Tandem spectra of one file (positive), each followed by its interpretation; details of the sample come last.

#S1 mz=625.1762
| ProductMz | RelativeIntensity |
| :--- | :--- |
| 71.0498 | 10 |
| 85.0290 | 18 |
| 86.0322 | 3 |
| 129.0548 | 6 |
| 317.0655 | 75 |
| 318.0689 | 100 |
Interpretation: Level 2: isorhamnetin-3-O-rutinoside | C28H32O16 | [M+H]+ | COc1cc(-c2oc3cc(O)cc(O)c3c(=O)c2OC2OC(COC3OC(C)C(O)C(O)C3O)C(O)C(O)C2O)ccc1O No standard was run, so an isomer is possible. Compound class: Phenylpropanoids and polyketides / Flavonoids. Retention 4.5 min.
Annotated peaks: 71.0498 = C4H7O+; 85.0290 = C4H5O2+; 129.0548 = C6H9O3+; 317.0655 = C16H13O7+

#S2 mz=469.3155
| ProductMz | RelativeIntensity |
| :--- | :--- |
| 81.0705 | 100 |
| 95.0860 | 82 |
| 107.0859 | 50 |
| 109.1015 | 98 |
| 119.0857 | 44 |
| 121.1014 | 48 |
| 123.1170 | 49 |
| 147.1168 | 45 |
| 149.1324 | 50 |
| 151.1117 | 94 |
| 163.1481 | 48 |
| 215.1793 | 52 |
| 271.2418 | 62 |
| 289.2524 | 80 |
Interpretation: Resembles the [M+H-H2O]+ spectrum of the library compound (CC(CCOC(=O)CCC(=O)O)CCC1(C)C(C)CCC2(C)C1CC(O)C(O)C2(C)O, m/z 425.2898); the precursor differs by +C2H4O. (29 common, 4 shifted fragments) That gives C26H45O7+. The scaffold is a hypothesis. Retention 4.5 min.
Annotated peaks: 81.0705 = C6H9+; 95.0860 = C7H11+; 107.0859 = C8H11+; 109.1015 = C8H13+; 119.0857 = C9H11+; 121.1014 = C9H13+; 147.1168 = C11H15+; 149.1324 = C11H17+; 151.1117 = C10H15O+; 163.1481 = C12H19+; 215.1793 = C16H23+; 271.2418 = C20H31+ loss of C6H14O7; 289.2524 = C20H33O+ loss of C6H12O6

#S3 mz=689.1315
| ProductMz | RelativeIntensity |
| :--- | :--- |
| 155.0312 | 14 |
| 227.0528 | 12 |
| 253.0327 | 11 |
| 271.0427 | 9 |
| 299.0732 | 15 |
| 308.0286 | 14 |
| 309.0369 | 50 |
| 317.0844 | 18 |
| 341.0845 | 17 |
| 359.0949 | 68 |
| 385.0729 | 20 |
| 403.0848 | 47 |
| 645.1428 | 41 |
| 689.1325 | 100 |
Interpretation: C29H30NaO18+; most likely C29H30O18 as [M+Na]+. No structure assigned. Likely class: Flavonoids. Retention 4.7 min.
Annotated peaks: 155.0312 = C5H8NaO4+; 227.0528 = C8H12NaO6+; 253.0327 = C9H10NaO7+; 271.0427 = C9H12NaO8+; 299.0732 = C11H16NaO8+; 308.0286 = C15H9NaO6+•; 309.0369 = C15H10NaO6+; 317.0844 = C11H18NaO9+; 341.0845 = C13H18NaO9+; 359.0949 = C13H20NaO10+; 403.0848 = C14H20NaO12+; 645.1428 = C28H30NaO16+ loss of CO2; 689.1325 = C29H30NaO18+ precursor

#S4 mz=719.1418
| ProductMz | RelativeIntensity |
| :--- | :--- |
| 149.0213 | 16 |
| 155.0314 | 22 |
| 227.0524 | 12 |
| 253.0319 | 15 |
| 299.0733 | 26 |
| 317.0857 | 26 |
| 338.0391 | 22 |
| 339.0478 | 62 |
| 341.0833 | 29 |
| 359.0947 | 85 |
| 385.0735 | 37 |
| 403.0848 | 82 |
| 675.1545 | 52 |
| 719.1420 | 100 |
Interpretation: C30H32NaO19+; most likely C30H32O19 as [M+Na]+. No structure assigned. Likely class: Flavonoids. Retention 4.7 min.
Annotated peaks: 149.0213 = C6H6NaO3+; 155.0314 = C5H8NaO4+; 227.0524 = C8H12NaO6+; 253.0319 = C9H10NaO7+; 299.0733 = C11H16NaO8+; 317.0857 = C11H18NaO9+; 338.0391 = C16H11NaO7+•; 339.0478 = C16H12NaO7+; 341.0833 = C22H13O4+; 359.0947 = C13H20NaO10+; 403.0848 = C14H20NaO12+; 675.1545 = C29H32NaO17+ loss of CO2; 719.1420 = C30H32NaO19+ precursor

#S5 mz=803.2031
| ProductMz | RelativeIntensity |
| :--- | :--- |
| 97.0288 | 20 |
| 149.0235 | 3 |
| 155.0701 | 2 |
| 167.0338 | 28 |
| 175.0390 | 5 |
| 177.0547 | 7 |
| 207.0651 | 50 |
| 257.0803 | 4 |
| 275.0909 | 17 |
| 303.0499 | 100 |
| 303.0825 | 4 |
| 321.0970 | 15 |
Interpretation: Ion formula C37H39O20+; adduct and structure open. Likely class: Flavonoids. Retention 4.9 min.
Annotated peaks: 97.0288 = C5H5O2+; 167.0338 = C8H7O4+; 175.0390 = C10H7O3+; 177.0547 = C10H9O3+; 207.0651 = C11H11O4+; 275.0909 = C15H15O5+; 303.0499 = C15H11O7+; 321.0970 = C16H17O7+

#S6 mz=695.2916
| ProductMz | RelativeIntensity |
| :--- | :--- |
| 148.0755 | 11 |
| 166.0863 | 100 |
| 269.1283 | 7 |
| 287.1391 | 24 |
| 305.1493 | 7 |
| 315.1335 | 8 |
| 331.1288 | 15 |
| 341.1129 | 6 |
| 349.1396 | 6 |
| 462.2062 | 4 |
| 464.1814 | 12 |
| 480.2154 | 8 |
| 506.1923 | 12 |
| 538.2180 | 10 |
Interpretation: C35H43N4O11+; most likely C35H42N4O11 as [M+H]+. No structure assigned. Likely class: Tetrapyrroles and derivatives. Retention 4.9 min.
Annotated peaks: 148.0755 = C9H10NO+; 166.0863 = C9H12NO2+; 269.1283 = C16H17N2O2+; 287.1391 = C16H19N2O3+; 305.1493 = C16H21N2O4+; 315.1335 = C17H19N2O4+; 331.1288 = C17H19N2O5+; 341.1129 = C18H17N2O5+; 349.1396 = C17H21N2O6+; 464.1814 = C25H26N3O6+; 480.2154 = C26H30N3O6+; 506.1923 = C27H28N3O7+ loss of C8H15NO4; 538.2180 = C28H32N3O8+ loss of C7H11NO3

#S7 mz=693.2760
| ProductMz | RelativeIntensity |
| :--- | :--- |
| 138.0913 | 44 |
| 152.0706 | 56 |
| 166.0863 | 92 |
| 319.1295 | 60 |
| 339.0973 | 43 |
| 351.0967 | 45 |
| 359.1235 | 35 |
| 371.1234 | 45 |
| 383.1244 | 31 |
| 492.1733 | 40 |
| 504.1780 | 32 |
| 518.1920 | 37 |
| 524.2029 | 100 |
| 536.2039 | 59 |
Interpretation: C35H41N4O11+; most likely C35H40N4O11 as [M+H]+. No structure assigned. Likely class: Tetrapyrroles and derivatives. Retention 5.0 min.
Annotated peaks: 138.0913 = C8H12NO+; 152.0706 = C8H10NO2+; 166.0863 = C9H12NO2+; 319.1295 = C16H19N2O5+; 339.0973 = C18H15N2O5+; 351.0967 = C19H15N2O5+; 359.1235 = C18H19N2O6+; 371.1234 = C19H19N2O6+; 383.1244 = C20H19N2O6+; 492.1733 = C23H28N2O10+•; 504.1780 = C27H26N3O7+ loss of C8H15NO4; 518.1920 = C28H28N3O7+ loss of C7H13NO4; 524.2029 = C27H30N3O8+ loss of C8H11NO3; 536.2039 = C28H30N3O8+ loss of C7H11NO3

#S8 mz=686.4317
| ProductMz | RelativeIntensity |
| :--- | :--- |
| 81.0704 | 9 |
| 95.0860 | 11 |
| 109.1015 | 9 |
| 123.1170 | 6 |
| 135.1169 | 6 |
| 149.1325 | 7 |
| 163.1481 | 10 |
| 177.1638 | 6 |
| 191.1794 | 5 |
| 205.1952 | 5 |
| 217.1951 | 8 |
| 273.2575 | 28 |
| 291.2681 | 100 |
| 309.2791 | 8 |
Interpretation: C32H64NO14+; most likely C32H60O14 as [M+NH4]+. No structure assigned. Retention 5.0 min.
Annotated peaks: 81.0704 = C6H9+; 95.0860 = C7H11+; 109.1015 = C8H13+; 135.1169 = C10H15+; 149.1325 = C11H17+; 163.1481 = C12H19+; 177.1638 = C13H21+; 191.1794 = C14H23+; 205.1952 = C15H25+; 217.1951 = C16H25+; 273.2575 = C20H33+; 291.2681 = C20H35O+; 309.2791 = C20H37O2+

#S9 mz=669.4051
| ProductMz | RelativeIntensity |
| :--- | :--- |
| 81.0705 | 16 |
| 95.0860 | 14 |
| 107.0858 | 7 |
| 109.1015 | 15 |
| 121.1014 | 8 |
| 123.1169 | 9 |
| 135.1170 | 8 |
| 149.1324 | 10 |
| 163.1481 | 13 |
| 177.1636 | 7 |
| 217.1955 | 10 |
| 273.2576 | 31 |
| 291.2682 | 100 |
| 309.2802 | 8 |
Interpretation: Ion formula C32H61O14+; adduct and structure open. Likely class: Fatty Acyls. Retention 5.0 min.
Annotated peaks: 81.0705 = C6H9+; 95.0860 = C7H11+; 107.0858 = C8H11+; 109.1015 = C8H13+; 121.1014 = C9H13+; 135.1170 = C10H15+; 149.1324 = C11H17+; 163.1481 = C12H19+; 177.1636 = C13H21+; 217.1955 = C16H25+; 273.2576 = C20H33+; 291.2682 = C20H35O+; 309.2802 = C20H37O2+

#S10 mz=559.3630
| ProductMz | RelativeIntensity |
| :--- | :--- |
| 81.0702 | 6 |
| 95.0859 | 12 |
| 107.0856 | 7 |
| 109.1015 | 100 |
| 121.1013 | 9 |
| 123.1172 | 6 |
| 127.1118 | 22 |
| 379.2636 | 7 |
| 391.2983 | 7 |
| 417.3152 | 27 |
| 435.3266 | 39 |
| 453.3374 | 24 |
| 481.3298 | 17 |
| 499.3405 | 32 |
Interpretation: Ion formula C33H51O7+; adduct and structure open. Retention 5.0 min.
Annotated peaks: 81.0702 = C6H9+; 95.0859 = C7H11+; 107.0856 = C8H11+; 109.1015 = C8H13+; 121.1013 = C9H13+; 127.1118 = C8H15O+; 379.2636 = C26H35O2+ loss of C7H16O5; 417.3152 = C30H41O+ loss of C3H10O6; 435.3266 = C30H43O2+ loss of C3H8O5; 453.3374 = C30H45O3+ loss of C3H6O4; 499.3405 = C31H47O5+ loss of C2H4O2

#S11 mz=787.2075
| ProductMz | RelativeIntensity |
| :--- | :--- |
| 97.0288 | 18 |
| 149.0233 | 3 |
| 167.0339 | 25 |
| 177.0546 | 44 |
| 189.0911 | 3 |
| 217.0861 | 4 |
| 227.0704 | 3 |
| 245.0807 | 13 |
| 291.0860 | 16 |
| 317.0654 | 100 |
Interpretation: Ion formula C37H39O19+; adduct and structure open. Likely class: Flavonoids. Retention 5.1 min.
Annotated peaks: 97.0288 = C5H5O2+; 167.0339 = C8H7O4+; 177.0546 = C10H9O3+; 245.0807 = C14H13O4+; 291.0860 = C15H15O6+; 317.0654 = C16H13O7+

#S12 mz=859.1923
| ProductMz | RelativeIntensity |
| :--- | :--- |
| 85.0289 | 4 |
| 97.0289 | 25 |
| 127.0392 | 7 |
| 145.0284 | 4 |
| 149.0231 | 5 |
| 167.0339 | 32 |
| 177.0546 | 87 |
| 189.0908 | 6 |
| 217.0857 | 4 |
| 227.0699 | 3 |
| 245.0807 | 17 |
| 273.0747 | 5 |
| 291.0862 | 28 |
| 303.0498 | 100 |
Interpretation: Ion formula C39H39O22+; adduct and structure open. Likely class: Flavonoids. Retention 5.1 min.
Annotated peaks: 85.0289 = C4H5O2+; 97.0289 = C5H5O2+; 127.0392 = C6H7O3+; 149.0231 = C8H5O3+; 167.0339 = C8H7O4+; 177.0546 = C10H9O3+; 189.0908 = C12H13O2+; 217.0857 = C13H13O3+; 245.0807 = C14H13O4+; 291.0862 = C15H15O6+; 303.0498 = C15H11O7+

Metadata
Source: Astragalus canadensis
Acquired on: Orbitrap Fusion
Setting: botanical garden, adult live plants
Dataset: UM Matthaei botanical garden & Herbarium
Tags: Plant peptides
